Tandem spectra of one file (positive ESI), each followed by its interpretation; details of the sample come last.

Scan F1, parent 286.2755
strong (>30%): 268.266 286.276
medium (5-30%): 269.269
Likely formula C17H35NO2 ([M+H]+, ion C17H36NO2+). Eluted at 3.2 min.
Assigned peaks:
268.266: C17H34NO+ (loss of H2O)
286.276: precursor

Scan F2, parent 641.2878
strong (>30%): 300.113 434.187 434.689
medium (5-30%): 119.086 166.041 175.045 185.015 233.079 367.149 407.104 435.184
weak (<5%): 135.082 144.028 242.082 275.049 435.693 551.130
No confident match or formula. Eluted at 3.4 min.

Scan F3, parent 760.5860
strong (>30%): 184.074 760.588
[M+H]+ of PC 34:1, C42H82NO8P (rule-based lipid annotation). Eluted at 4.5 min.
Assigned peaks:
184.074: C5H15NO4P+
760.588: precursor

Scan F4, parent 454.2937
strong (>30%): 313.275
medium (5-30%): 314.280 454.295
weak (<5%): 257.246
Fragments are those of a lysophosphatidylethanolamine. Mass fits LPE 16:0, C21H44NO7P, as [M+H]+. Eluted at 3.9 min.
Assigned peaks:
313.275: C19H37O3+ (loss of C2H8NO4P)
454.295: precursor

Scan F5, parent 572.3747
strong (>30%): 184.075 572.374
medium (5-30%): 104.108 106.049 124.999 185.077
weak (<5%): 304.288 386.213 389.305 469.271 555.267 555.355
LPC 22:4, C30H54NO7P, [M+H]+; lysophosphatidylcholine by its class-specific fragments. Eluted at 4.5 min.
Assigned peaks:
104.108: C5H14NO+
106.049: C3H8NO3+
304.288: C17H38NO3+
386.213: C19H33NO5P+ (loss of C11H22O2)
389.305: C25H41O3+ (loss of C5H14NO4P)
469.271: C25H42O6P+ (loss of C5H13NO)
572.374: precursor

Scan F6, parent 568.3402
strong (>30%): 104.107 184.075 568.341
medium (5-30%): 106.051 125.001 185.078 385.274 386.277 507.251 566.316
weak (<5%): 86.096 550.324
Level 3: LPC 22:6 | C30H50NO7P | [M+H]+. Eluted at 3.8 min.
Assigned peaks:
86.096: C5H12N+
104.107: C5H14NO+
106.051: C3H8NO3+
125.001: C2H6O4P+
184.075: C5H15NO4P+
568.341: precursor

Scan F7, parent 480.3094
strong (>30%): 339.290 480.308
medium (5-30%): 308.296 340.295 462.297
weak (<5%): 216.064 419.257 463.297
lysophosphatidylethanolamine; LPE 18:1; C23H46NO7P; [M+H]+. Eluted at 4.2 min.
Assigned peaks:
216.064: C5H15NO6P+
308.296: C20H38NO+ (loss of C3H9O6P)
339.290: C21H39O3+ (loss of C2H8NO4P)
419.257: C21H40O6P+ (loss of C2H7NO)
462.297: C23H45NO6P+ (loss of H2O)
480.308: precursor

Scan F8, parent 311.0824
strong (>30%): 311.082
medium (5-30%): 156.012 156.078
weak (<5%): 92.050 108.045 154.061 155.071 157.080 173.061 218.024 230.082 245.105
Level 2: Sulfadimethoxine | C12H14N4O4S | [M+H]+ | COc1cc(NS(=O)(=O)c2ccc(N)cc2)nc(OC)n1 Ambiguous: Sulfadoxine (COc1ncnc(NS(=O)(=O)c2ccc(N)cc2)c1OC) fits too. (Benzenoids > Benzene and substituted derivatives). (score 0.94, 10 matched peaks). Eluted at 2.4 min.
Assigned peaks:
92.050: C6H6N+
108.045: C6H6NO+
154.061: C6H8N3O2+ (loss of C6H7NO2S)
155.071: C8H11O3+ (loss of C4H4N4OS)
156.012: C6H6NO2S+ (loss of C6H9N3O2)
156.078: C6H10N3O2+ (loss of C6H5NO2S)
218.024: C6H8N3O4S+ (loss of C6H7N)
245.105: C12H13N4O2+ (loss of H2O2S)
311.082: precursor

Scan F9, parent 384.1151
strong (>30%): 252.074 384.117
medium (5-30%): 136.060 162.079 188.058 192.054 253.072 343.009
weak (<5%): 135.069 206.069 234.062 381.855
[M+H]+ of C14H17N5O8. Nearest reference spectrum S-N6-succinyladenosine, O=C(O)CC(Nc1ncnc2c1ncn2C1OC(CO)C(O)C1O)C(=O)O; the fit is partial, so an isomer is as likely. Belongs to Nucleosides, nucleotides, and analogues > Purine nucleosides. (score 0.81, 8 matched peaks). Eluted at 1.5 min.
Assigned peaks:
136.060: C4H10NO4+
162.079: C7H8N5+
206.069: C8H8N5O2+ (loss of C6H10O6)
252.074: C9H10N5O4+ (loss of C5H8O4)
384.117: precursor

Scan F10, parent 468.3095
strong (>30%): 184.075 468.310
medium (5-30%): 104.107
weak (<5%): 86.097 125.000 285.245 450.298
LPC 14:0, C22H46NO7P, [M+H]+; lysophosphatidylcholine by its class-specific fragments. Eluted at 3.4 min.
Assigned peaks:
86.097: C5H12N+
104.107: C5H14NO+
125.000: C2H6O4P+
184.075: C5H15NO4P+
285.245: C17H33O3+ (loss of C5H14NO4P)
450.298: C22H45NO6P+ (loss of H2O)
468.310: precursor

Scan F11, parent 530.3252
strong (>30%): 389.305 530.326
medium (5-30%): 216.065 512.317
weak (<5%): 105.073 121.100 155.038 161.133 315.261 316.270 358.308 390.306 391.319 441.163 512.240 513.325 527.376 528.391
lysophosphatidylethanolamine; LPE 22:4; C27H48NO7P; [M+H]+. Eluted at 4.4 min.
Assigned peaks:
161.133: C12H17+
389.305: C25H41O3+ (loss of C2H8NO4P)
391.319: C25H43O3+ (loss of C2H6NO4P)
512.317: C27H47NO6P+ (loss of H2O)
530.326: precursor

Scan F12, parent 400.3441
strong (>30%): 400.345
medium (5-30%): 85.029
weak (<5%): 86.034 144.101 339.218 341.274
Level 3: CAR 16:0 | C23H45NO4 | [M+H]+. The spectrum gives chain length, not branching or attachment site. Eluted at 4.5 min.
Assigned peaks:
85.029: C4H5O2+
144.101: C7H14NO2+
341.274: C20H37O4+ (loss of C3H9N)
400.345: precursor

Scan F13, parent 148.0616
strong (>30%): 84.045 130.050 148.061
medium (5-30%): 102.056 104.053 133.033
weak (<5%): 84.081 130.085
C5H9NO4, seen as [M+H]+; assigned to glutamic acid, NC(CCC(=O)O)C(=O)O. Likely class: Carboxylic acids and derivatives. Eluted at 0.3 min.
Assigned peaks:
84.045: C4H6NO+ (loss of CH2O2 + H2O)
102.056: C4H8NO2+ (loss of CH2O2)
130.050: C5H8NO3+ (loss of H2O)
148.061: precursor
Candidates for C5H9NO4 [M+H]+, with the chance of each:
glutamic acid, NC(CCC(=O)O)C(=O)O, p=95%
other, p=5%

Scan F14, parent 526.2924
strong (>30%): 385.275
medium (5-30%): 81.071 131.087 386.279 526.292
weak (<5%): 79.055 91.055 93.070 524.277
LPE 22:6, C27H44NO7P, [M+H]+; lysophosphatidylethanolamine by its class-specific fragments. Eluted at 3.7 min.
Assigned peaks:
79.055: C6H7+
81.071: C6H9+
91.055: C7H7+
93.070: C7H9+
131.087: C10H11+
385.275: C25H37O3+ (loss of C2H8NO4P)
526.292: precursor

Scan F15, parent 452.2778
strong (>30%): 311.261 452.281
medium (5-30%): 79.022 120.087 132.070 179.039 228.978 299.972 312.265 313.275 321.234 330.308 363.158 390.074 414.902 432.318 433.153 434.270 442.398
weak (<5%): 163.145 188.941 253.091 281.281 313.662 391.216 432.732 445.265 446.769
Lipid: LPE 16:1 (C21H42NO7P, [M+H]+). Eluted at 3.5 min.
Assigned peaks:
311.261: C19H35O3+ (loss of C2H8NO4P)
313.275: C19H37O3+ (loss of C2H6NO4P)
434.270: C21H41NO6P+ (loss of H2O)
452.281: precursor

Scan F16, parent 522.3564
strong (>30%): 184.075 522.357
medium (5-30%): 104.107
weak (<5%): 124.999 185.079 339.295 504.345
Level 3: LPC 18:1 | C26H52NO7P | [M+H]+. Double-bond position and branching are not determined. Eluted at 4.3 min.
Assigned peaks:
104.107: C5H14NO+
124.999: C2H6O4P+
184.075: C5H15NO4P+
504.345: C26H51NO6P+ (loss of H2O)
522.357: precursor

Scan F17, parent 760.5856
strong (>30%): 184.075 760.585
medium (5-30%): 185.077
[M+H]+ of PC 34:1, C42H82NO8P (rule-based lipid annotation). Eluted at 4.0 min.

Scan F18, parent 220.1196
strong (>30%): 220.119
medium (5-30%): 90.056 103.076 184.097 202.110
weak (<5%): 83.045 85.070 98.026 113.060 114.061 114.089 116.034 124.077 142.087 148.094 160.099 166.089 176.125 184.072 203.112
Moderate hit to pantothenic acid, CC(C)(CO)C(O)C(=O)NCCC(=O)O; C9H17NO5 as [M+H]+. The formula is firmer than the structure. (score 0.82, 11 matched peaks). Eluted at 1.5 min.
Assigned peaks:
90.056: C3H8NO2+ (loss of C6H10O3)
103.076: C5H11O2+ (loss of C4H7NO3)
116.034: C4H6NO3+ (loss of C5H12O2)
124.077: C7H10NO+ (loss of C2H8O4)
142.087: C7H12NO2+ (loss of C2H6O3)
160.099: C7H14NO3+ (loss of C2H4O2)
184.097: C9H14NO3+ (loss of 2 H2O)
202.110: C9H16NO4+ (loss of H2O)
220.119: precursor

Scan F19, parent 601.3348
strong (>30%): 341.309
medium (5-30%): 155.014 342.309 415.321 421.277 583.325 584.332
[M+H]+ of LPI 18:0, C27H53O12P. Eluted at 4.8 min.
Assigned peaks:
341.309: C21H41O3+
421.277: C21H42O6P+ (loss of C6H12O6)
583.325: C27H52O11P+ (loss of H2O)

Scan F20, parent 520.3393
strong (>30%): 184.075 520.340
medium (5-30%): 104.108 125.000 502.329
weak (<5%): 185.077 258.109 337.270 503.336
Fragments are those of a lysophosphatidylcholine. Mass fits LPC 18:2, C26H50NO7P, as [M+H]+. Eluted at 3.8 min.
Assigned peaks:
104.108: C5H14NO+
125.000: C2H6O4P+
184.075: C5H15NO4P+
258.109: C8H21NO6P+
502.329: C26H49NO6P+ (loss of H2O)
520.340: precursor

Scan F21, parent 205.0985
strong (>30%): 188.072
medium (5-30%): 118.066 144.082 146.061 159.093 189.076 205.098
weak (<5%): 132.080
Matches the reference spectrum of Tryptophan. Formula C11H12N2O2, ion [M+H]+, structure NC(Cc1c[nH]c2ccccc12)C(=O)O. Could also be O=C(O)CNCc1c[nH]c2ccccc12. Eluted at 1.5 min.
Assigned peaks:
118.066: C8H8N+ (loss of C3H5NO2)
132.080: C9H10N+ (loss of C2H3NO2)
144.082: C10H10N+ (loss of CH3NO2)
146.061: C9H8NO+ (loss of C2H5NO)
159.093: C10H11N2+ (loss of CH2O2)
188.072: C11H10NO2+ (loss of NH3)
205.098: precursor

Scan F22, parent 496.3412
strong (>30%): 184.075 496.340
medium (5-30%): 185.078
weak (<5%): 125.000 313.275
Ion formula C24H51NO7P+; adduct and structure open. Likely class: Glycerophospholipids. Eluted at 4.0 min.
Assigned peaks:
125.000: C2H6O4P+
313.275: C19H37O3+ (loss of C5H14NO4P)
496.340: precursor

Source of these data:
Sample origin: Mus musculus
MS platform: maXis
Sample: treatment: poly I:C, no Streptococcus; material: fetal brain
Project: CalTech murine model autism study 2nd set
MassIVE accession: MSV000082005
